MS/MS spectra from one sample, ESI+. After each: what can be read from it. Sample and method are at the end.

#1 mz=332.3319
	(332.3311 100%) [precursor]
	(240.2691 16%) [C16H34N+ loss of C7H8]
	(91.0544 6%) [C7H7+]
	(241.2704 3%)
	(240.2333 1%)
	(275.1103 1%)
Assignment: Benzyl-dimethyl-tetradecylammonium, CCCCCCCCCCCCCC[N+](C)(C)Cc1ccccc1 or a close isomer (C23H42N, [M]+). Likely class: Benzene and substituted derivatives. (p = 0.97). It comes off at 494 s.
Structure candidates for C23H42N [M]+, most likely first: Benzyl-dimethyl-tetradecylammonium, CCCCCCCCCCCCCC[N+](C)(C)Cc1ccccc1 0.97; something else 0.03

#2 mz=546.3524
	(546.3538 100%) [precursor]
	(487.2789 63%) [C23H45NaO7P+ loss of C3H9N]
	(104.1063 20%) [C5H14NO+]
	(488.2804 15%)
	(341.3059 10%) [C21H41O3+]
	(543.3450 9%)
	(184.0734 9%)
	(543.8506 8%)
	(146.9812 8%) [C2H5NaO4P+]
	(86.0960 5%) [C5H12N+]
	(489.2873 3%)
	(216.9766 3%)
	(544.3531 2%)
	(342.3055 2%)
Assignment: Tentative: LPC 18:0 (C26H54NO7P, [M+Na]+). Branching and the place of the chain on the backbone are not determined. Belongs to lysophosphatidylcholine. It comes off at 505 s.

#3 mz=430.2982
	(166.0530 100%) [C5H12NO3S+]
	(366.2989 99%) [C22H40NO3+ loss of CH4OS]
	(430.2983 76%) [precursor]
	(367.3072 12%)
	(167.0547 11%)
	(428.3711 10%)
	(320.2939 10%) [C21H38NO+]
	(412.2866 8%) [C23H42NO3S+ loss of H2O]
	(427.3607 6%)
	(368.3076 5%)
	(168.0501 4%)
	(149.0267 4%) [C5H9O3S+]
	(271.2001 4%)
	(371.2080 4%)
Assignment: Likely formula C23H43NO4S ([M+H]+, ion C23H44NO4S+). Likely class: Carboxylic acids and derivatives. (p = 0.93). It comes off at 506 s.

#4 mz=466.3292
	(466.3293 100%) [precursor]
	(294.3161 34%) [C20H40N+]
	(312.3275 8%) [C20H42NO+]
	(295.3189 6%)
	(448.3150 5%)
	(392.2935 4%) [C20H43NO4P+ loss of C3H6O2]
	(423.2874 3%) [C21H44O6P+ loss of C2H5N]
	(313.3284 3%)
	(142.0281 3%)
	(155.0130 2%)
	(425.3040 2%) [C21H46O6P+ loss of C2H3N]
	(450.3304 2%)
	(449.3091 1%)
	(431.3571 1%)
Assignment: Likely formula C23H48NO6P ([M+H]+, ion C23H49NO6P+). Likely class: Glycerophospholipids. (p = 0.95). It comes off at 514 s.
Structure candidates for C23H48NO6P [M+H]+, most likely first: CCCCCCCCC=CCCCCCCCCNCCOP(=O)(O)OCC(O)CO (in silico) 0.09; something else 0.91

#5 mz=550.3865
	(550.3854 100%) [precursor]
	(184.0744 94%) [C5H15NO4P+]
	(104.1062 18%) [C5H14NO+]
	(532.3762 6%) [C28H55NO6P+ loss of H2O]
	(547.3632 6%)
	(124.9993 6%) [C2H6O4P+]
	(548.3708 5%)
	(185.0748 4%)
	(126.0226 4%)
	(205.1525 3%)
	(367.3139 3%)
Assignment: lysophosphatidylcholine; LPC 20:1; C28H56NO7P; [M+H]+. Double-bond position and branching are not determined. It comes off at 514 s.

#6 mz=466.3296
	(466.3290 100%) [precursor]
	(294.3154 26%) [C20H40N+]
	(312.3262 8%) [C20H42NO+]
	(295.3195 5%)
	(448.3192 4%) [C23H47NO5P+ loss of H2O]
	(423.2832 3%)
	(155.0111 2%) [C3H8O5P+]
	(392.2956 2%)
	(449.3216 2%)
	(425.2964 2%)
	(450.3325 2%)
	(313.3261 1%)
	(424.2871 1%)
	(142.0260 1%) [C2H9NO4P+]
Assignment: Likely formula C23H48NO6P ([M+H]+, ion C23H49NO6P+). Likely class: Glycerophospholipids. (p = 0.96). It comes off at 516 s.
Structure candidates for C23H48NO6P [M+H]+, most likely first: CCCCCCCCC=CCCCCCCCCNCCOP(=O)(O)OCC(O)CO (in silico) 0.09; something else 0.91

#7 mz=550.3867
	(550.3892 100%) [precursor]
	(184.0739 63%) [C5H15NO4P+]
	(104.1073 22%) [C5H14NO+]
	(124.9989 13%) [C2H6O4P+]
	(185.0766 8%)
	(547.3625 7%)
	(548.3823 5%)
	(532.3796 4%)
	(105.1133 4%)
	(86.0977 4%)
	(132.1048 3%)
	(488.2748 3%)
	(504.2737 2%)
	(431.1532 2%)
Assignment: lysophosphatidylcholine; LPC 20:1; C28H56NO7P; [M+H]+. It comes off at 516 s.

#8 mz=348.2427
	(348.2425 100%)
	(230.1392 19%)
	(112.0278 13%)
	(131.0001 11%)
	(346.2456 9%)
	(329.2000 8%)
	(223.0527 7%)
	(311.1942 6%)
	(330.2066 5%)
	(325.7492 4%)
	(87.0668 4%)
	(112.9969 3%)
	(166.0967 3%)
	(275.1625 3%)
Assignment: Unassigned. It comes off at 519 s.

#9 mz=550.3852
	(550.3873 100%) [precursor]
	(184.0747 48%) [C12H10NO+]
	(104.1079 14%) [C5H14NO+]
	(547.3564 12%)
	(548.3589 11%)
	(547.3254 8%)
	(367.3223 7%) [C23H43O3+]
	(126.0208 5%)
	(532.3680 5%)
	(547.4485 5%)
	(124.9990 5%) [C2H6O4P+]
	(535.3191 4%)
	(153.1271 4%) [C10H17O+]
	(375.2898 4%)
Assignment: Level 3: LPC 20:1 | C28H56NO7P | [M+H]+. Double-bond position and branching are not determined. It comes off at 521 s.

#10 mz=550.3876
	(550.3817 100%) [precursor]
	(184.0725 50%) [C5H15NO4P+]
	(547.3607 18%)
	(547.3346 16%)
	(104.1059 10%)
	(548.2935 10%)
	(547.2892 9%)
	(548.3665 8%)
	(488.2780 7%)
	(548.3263 7%)
	(131.0780 7%)
	(302.2060 6%)
	(148.0048 6%)
	(119.0869 6%)
Assignment: lysophosphatidylcholine; LPC 20:1; C28H56NO7P; [M+H]+. Double-bond position and branching are not determined. It comes off at 522 s.

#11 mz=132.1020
	(132.1014 100%) [precursor]
	(86.0965 90%) [C5H12N+ loss of CH2O2]
	(107.0065 15%)
	(85.9352 8%)
	(104.0043 8%)
Assignment: Likely formula C6H13NO2 ([M+H]+, ion C6H14NO2+). Likely class: Carboxylic acids and derivatives. (p = 0.94). It comes off at 523 s.
Structure candidates for C6H13NO2 [M+H]+, most likely first: Isoleucine, CCC(C)C(N)C(=O)O 0.30; Leucine, CC(C)CC(N)C(=O)O 0.04; something else 0.66

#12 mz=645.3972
	(645.3954 100%) [precursor]
	(469.3653 82%) [C29H50NaO3+]
	(199.0241 21%) [C8H7O6+]
	(470.3704 18%)
	(643.4083 11%)
	(642.4047 7%)
	(148.0060 6%)
	(215.1621 6%)
	(321.2412 6%)
	(157.0913 5%)
	(188.0663 5%)
	(629.4451 5%)
	(175.1166 5%)
	(280.2643 5%)
Assignment: Composition C35H58NaO9+; not identified further. (p = 0.90). It comes off at 524 s.

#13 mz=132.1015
	(132.1024 100%) [precursor]
	(86.0960 62%) [C5H12N+ loss of CH2O2]
	(99.9989 14%)
	(89.0039 10%)
	(115.9620 6%)
Assignment: Likely formula C6H13NO2 ([M+H]+, ion C6H14NO2+). Likely class: Carboxylic acids and derivatives. (p = 0.93). It comes off at 534 s.
Structure candidates for C6H13NO2 [M+H]+, most likely first: Isoleucine, CCC(C)C(N)C(=O)O 0.30; Leucine, CC(C)CC(N)C(=O)O 0.05; something else 0.65

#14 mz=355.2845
	(263.2373 100%) [C18H31O+ loss of C3H8O3]
	(337.2746 48%) [C21H37O3+ loss of H2O]
	(245.2264 45%) [C18H29+]
	(264.2409 23%)
	(95.0852 19%) [C7H11+]
	(81.0695 18%) [C6H9+]
	(123.1165 15%) [C9H15+]
	(338.2761 14%)
	(355.2846 14%) [precursor]
	(109.1008 14%) [C8H13+]
	(133.1017 11%) [C10H13+]
	(163.1496 10%)
	(137.1319 10%) [C10H17+]
	(246.2302 10%)
Assignment: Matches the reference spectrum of MG 18:2: C21H38O4, ion [M+H]+. Double-bond position and branching are not determined. Class: monoacylglycerol. It comes off at 538 s.

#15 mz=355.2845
	(263.2374 100%) [C18H31O+ loss of C3H8O3]
	(337.2737 52%) [C21H37O3+ loss of H2O]
	(245.2268 52%) [C18H29+]
	(264.2409 22%)
	(355.2830 17%) [precursor]
	(338.2774 14%)
	(109.1012 11%) [C8H13+]
	(246.2307 11%)
	(95.0842 11%)
	(81.0687 8%)
	(123.1177 7%) [C9H15+]
	(135.1179 7%)
	(121.1019 6%) [C9H13+]
	(149.1332 6%) [C11H17+]
Assignment: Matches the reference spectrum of MG 18:2: C21H38O4, ion [M+H]+. The chain is known only by its carbons and double bonds. Compound class: monoacylglycerol. It comes off at 539 s.

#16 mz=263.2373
	(263.2380 100%) [precursor]
	(165.1646 37%) [C12H21+ loss of C6H10O]
	(245.2289 19%)
	(81.0694 18%) [C6H9+]
	(95.0820 16%)
	(151.1484 14%) [C11H19+]
	(121.1011 10%) [C9H13+]
	(147.1180 8%)
	(109.0974 7%)
	(111.0806 7%) [C7H11O+]
	(175.1480 6%) [C13H19+ loss of C5H12O]
	(97.0628 6%)
	(189.1672 6%)
	(135.1174 5%) [C10H15+]
Assignment: Composition C18H31O+; not identified further. Possibly formed in the source. (p = 1.00). It comes off at 539 s.

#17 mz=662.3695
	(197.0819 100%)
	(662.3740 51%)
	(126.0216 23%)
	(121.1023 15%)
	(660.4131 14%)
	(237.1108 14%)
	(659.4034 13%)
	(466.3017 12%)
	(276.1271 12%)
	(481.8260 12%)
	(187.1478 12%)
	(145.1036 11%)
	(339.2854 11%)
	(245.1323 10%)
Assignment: No annotation. It comes off at 545 s.

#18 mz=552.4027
	(552.3992 100%) [precursor]
	(184.0741 50%) [C5H15NO4P+]
	(104.1077 10%) [C5H14NO+]
	(125.0004 7%) [C2H6O4P+]
	(369.3345 7%) [C23H45O3+]
	(534.3812 7%)
	(374.2572 6%)
	(197.1192 6%) [C14H15N+•]
	(185.0737 6%)
	(155.1067 5%) [C9H15O2+]
	(324.3601 5%)
	(374.7610 5%)
	(549.3660 5%)
	(105.0715 5%)
Assignment: Level 3: LPC 20:0 | C28H58NO7P | [M+H]+. It comes off at 560 s.

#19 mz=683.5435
	(353.2665 100%)
	(350.2600 32%)
	(515.3972 22%) [C29H55O7+]
	(354.2684 19%)
	(350.7594 17%)
	(231.1428 11%)
	(515.8961 9%)
	(223.0503 5%)
	(355.2711 5%)
	(516.3994 5%)
	(112.0284 4%)
	(331.2172 4%)
	(517.3894 4%)
Assignment: Composition C38H76NaO8+; not identified further. (p = 0.99). It comes off at 566 s.

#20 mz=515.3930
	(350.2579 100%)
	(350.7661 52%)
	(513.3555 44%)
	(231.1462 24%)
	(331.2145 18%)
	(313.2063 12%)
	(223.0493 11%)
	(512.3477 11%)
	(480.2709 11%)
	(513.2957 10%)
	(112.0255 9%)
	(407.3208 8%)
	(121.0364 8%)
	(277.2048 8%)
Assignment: Not annotated. It comes off at 567 s.

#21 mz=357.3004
	(265.2530 100%) [C18H33O+ loss of C3H8O3]
	(339.2888 87%) [C21H39O3+ loss of H2O]
	(247.2428 39%) [C18H31+]
	(357.3006 25%)
	(266.2575 22%)
	(135.1165 20%) [C10H15+]
	(340.2927 20%)
	(95.0852 19%) [C7H11+]
	(121.1012 18%) [C9H13+]
	(149.1334 16%) [C11H17+]
	(165.1644 13%) [C12H21+]
	(81.0699 12%) [C6H9+]
	(97.1013 12%) [C7H13+]
	(283.2627 11%) [C18H35O2+ loss of C3H6O2]
Assignment: MG 18:1, C21H40O4, [M+H]+ (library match). The chain is known only by its carbons and double bonds. (monoacylglycerol). It comes off at 577 s.

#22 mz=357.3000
	(265.2526 100%) [C18H33O+ loss of C3H8O3]
	(339.2891 73%) [C21H39O3+ loss of H2O]
	(266.2570 30%)
	(247.2437 30%)
	(357.3003 28%) [precursor]
	(340.2917 25%)
	(135.1172 22%) [C10H15+]
	(121.1018 19%) [C9H13+]
	(283.2639 16%) [C18H35O2+ loss of C3H6O2]
	(81.0705 13%) [C6H9+]
	(97.1009 12%) [C7H13+]
	(149.1313 9%)
	(109.1011 8%) [C8H13+]
	(83.0838 8%)
Assignment: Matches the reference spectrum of MG 18:1: C21H40O4, ion [M+H]+. Double-bond position and branching are not determined. Compound class: monoacylglycerol. It comes off at 578 s.

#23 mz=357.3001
	(265.2528 100%) [C18H33O+ loss of C3H8O3]
	(339.2892 59%) [C21H39O3+ loss of H2O]
	(247.2425 28%) [C18H31+]
	(357.2992 28%) [precursor]
	(266.2556 18%)
	(135.1163 17%) [C10H15+]
	(340.2910 14%)
	(121.1011 12%) [C9H13+]
	(283.2629 11%) [C18H35O2+ loss of C3H6O2]
	(83.0847 10%) [C6H11+]
	(95.0854 8%) [C7H11+]
	(81.0695 7%) [C6H9+]
	(248.2450 7%)
	(149.1326 6%) [C11H17+]
Assignment: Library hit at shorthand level: MG 18:1 | C21H40O4 | [M+H]+. (monoacylglycerol). It comes off at 579 s.

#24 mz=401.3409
	(401.3420 100%) [precursor]
	(109.0643 17%) [C7H9O+]
	(97.0642 16%) [C6H9O+]
	(383.3330 7%) [C27H43O+ loss of H2O]
	(155.0106 7%)
	(299.2372 6%) [C21H31O+]
	(159.1181 5%)
	(121.1000 4%)
	(123.0817 4%)
	(95.0835 4%)
	(93.0693 3%) [C7H9+]
	(365.3184 3%) [C27H41+ loss of 2 H2O]
	(83.0882 3%)
	(271.2121 3%)
Assignment: Composition C27H45O2+; not identified further. Likely class: Steroids and steroid derivatives. (p = 0.95). It comes off at 585 s.
Structure candidates for C27H44O2 [M+H]+, most likely first: CCC(CCC(C)(C)O)C1CCC2C3CCC4=CC(=O)CCC4(C)C3CCC12C 0.04; 7-alpha-hydroxy-4-cholesten-3-one, CC(C)CCCC(C)C1CCC2C3C(O)CC4=CC(=O)CCC4(C)C3CCC12C 0.04; CC(C)CC(O)CC(C)C1CCC2C3CCC4=CC(=O)CCC4(C)C3CCC12C 0.04; CC(C)CCCC(C)C1(O)CCC2C3CCC4=CC(=O)CCC4(C)C3CCC21C 0.03; something else 0.85

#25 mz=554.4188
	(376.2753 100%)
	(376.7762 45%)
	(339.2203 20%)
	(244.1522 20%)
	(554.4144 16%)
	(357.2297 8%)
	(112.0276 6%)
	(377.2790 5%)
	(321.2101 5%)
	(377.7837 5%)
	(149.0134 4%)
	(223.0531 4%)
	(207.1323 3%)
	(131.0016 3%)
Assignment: No annotation. It comes off at 585 s.

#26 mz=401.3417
	(401.3415 100%) [precursor]
	(109.0649 11%) [C7H9O+]
	(97.0654 9%) [C6H9O+]
	(383.3326 7%) [C27H43O+ loss of H2O]
	(299.2346 4%)
	(123.0805 3%) [C8H11O+]
	(384.3321 2%)
	(177.1271 2%) [C12H17O+]
	(95.0847 2%) [C7H11+]
	(81.0690 1%) [C6H9+]
	(137.1322 1%) [C10H17+]
	(109.1039 1%)
	(155.0098 1%)
	(365.3192 1%) [C27H41+ loss of 2 H2O]
Assignment: Composition C27H45O2+; not identified further. Likely class: Steroids and steroid derivatives. (p = 1.00). It comes off at 587 s.

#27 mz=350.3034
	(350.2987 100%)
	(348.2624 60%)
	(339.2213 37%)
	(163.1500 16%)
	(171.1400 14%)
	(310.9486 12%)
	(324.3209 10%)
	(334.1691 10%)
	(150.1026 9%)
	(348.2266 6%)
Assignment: No confident match or formula. It comes off at 595 s.

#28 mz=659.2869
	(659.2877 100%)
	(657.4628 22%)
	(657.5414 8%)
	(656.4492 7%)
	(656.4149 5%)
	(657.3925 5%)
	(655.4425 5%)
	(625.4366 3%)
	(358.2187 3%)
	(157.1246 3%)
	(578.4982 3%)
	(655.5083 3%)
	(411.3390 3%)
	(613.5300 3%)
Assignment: No annotation. It comes off at 613 s.

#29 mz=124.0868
	(124.0856 100%) [precursor]
	(107.0595 4%) [C6H7N2+ loss of NH3]
	(83.0630 2%)
Assignment: Composition C6H10N3+; not identified further. (p = 1.00). It comes off at 621 s.

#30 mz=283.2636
	(265.2528 100%) [C18H33O+ loss of H2O]
	(283.2626 57%) [precursor]
	(247.2409 50%) [C18H31+ loss of 2 H2O]
	(85.1010 34%) [C6H13+]
	(125.0982 31%)
	(195.1775 31%)
	(199.1680 27%)
	(121.1008 25%) [C9H13+]
	(153.1273 24%) [C10H17O+]
	(109.1002 22%) [C8H13+]
	(181.1600 22%)
	(135.1174 22%) [C10H15+]
	(149.1369 20%)
	(115.0747 19%) [C6H11O2+]
Assignment: Composition C18H35O2+; not identified further. (p = 1.00). It comes off at 629 s.

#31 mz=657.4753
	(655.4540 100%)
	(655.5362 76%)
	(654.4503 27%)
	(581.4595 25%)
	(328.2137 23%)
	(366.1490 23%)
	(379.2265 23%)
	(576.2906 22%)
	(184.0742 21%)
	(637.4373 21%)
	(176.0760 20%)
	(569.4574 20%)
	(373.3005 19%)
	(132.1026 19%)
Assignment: Unknown. It comes off at 648 s.

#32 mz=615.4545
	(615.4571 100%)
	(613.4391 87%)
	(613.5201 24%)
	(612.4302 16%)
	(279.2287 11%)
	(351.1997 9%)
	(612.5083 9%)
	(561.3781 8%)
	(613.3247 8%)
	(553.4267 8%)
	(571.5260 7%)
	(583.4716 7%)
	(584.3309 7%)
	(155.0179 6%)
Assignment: Unassigned. It comes off at 651 s.

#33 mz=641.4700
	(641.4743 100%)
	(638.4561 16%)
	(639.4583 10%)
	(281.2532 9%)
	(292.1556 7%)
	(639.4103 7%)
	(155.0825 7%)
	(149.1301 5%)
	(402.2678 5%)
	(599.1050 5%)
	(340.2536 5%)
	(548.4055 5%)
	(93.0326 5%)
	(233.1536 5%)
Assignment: Not annotated. It comes off at 668 s.

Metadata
Sample origin: Mus musculus
Acquired on: maXis
Preparation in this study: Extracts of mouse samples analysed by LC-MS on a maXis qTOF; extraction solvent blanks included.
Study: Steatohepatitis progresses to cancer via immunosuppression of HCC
Keywords: HCC, NAFLD, NASH
MassIVE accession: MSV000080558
